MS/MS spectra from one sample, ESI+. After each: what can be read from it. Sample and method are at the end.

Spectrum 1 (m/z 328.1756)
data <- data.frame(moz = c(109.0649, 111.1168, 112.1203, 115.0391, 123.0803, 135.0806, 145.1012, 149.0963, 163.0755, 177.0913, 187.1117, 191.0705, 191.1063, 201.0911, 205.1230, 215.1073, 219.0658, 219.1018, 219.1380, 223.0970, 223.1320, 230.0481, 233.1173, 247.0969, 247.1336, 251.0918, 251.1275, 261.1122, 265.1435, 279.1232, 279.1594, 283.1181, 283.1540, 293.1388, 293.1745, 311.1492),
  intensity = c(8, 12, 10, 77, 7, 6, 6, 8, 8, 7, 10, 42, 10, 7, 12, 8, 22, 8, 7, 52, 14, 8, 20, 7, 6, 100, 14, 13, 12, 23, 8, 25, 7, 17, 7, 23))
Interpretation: Assigned ions: 283.1181 C14H19O6+, 251.0918 C13H15O5+, 223.0970 C12H15O4+, 115.0391 C5H7O3+. Ion C16H26NO6+, likely [M+NH4]+ of C16H22O6; structure open. Estimated probability 0.98. RT = 7.3 min

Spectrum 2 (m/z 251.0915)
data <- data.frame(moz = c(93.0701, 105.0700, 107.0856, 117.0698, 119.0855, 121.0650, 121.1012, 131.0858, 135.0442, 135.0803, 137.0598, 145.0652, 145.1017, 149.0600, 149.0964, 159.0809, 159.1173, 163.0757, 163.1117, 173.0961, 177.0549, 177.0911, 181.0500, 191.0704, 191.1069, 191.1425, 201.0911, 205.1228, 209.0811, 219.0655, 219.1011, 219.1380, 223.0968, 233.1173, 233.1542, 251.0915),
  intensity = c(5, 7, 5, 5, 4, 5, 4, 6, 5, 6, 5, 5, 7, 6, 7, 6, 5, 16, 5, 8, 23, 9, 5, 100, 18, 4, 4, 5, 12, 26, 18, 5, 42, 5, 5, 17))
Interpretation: The ion is C13H15O5+. Estimated probability 1.00. Co-elutes with scan 1, which gives this ion as a fragment: possibly formed in the source. RT = 7.3 min

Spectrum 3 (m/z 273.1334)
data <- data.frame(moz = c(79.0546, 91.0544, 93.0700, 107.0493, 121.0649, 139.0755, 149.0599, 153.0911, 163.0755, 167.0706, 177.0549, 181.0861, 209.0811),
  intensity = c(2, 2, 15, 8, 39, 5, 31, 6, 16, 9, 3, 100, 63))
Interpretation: Fragment formulas: 209.0811 C11H13O4+, 181.0861 C10H13O3+, 121.0649 C8H9O+. Ion C13H21O6+, likely [M+H]+ of C13H20O6; structure open. Estimated probability 0.98. RT = 7.3 min.
Candidates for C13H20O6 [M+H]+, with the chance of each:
- trimethyl (E)-hept-3-ene-1,1,7-tricarboxylate, COC(=O)CCCC=CCC(C(=O)OC)C(=O)OC (12%)
- C=C(C(=O)OC)C(CCCCC(=O)OC)C(=O)OC (in silico) (5%)
- other (83%)

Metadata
Source given for the study: Ocean Environmental Samples
Instrument: Q Exactive
This injection: method: Q Exactive
Data set: 220420 EcoHABMBARI0421 EnvMetabOrbi
MassIVE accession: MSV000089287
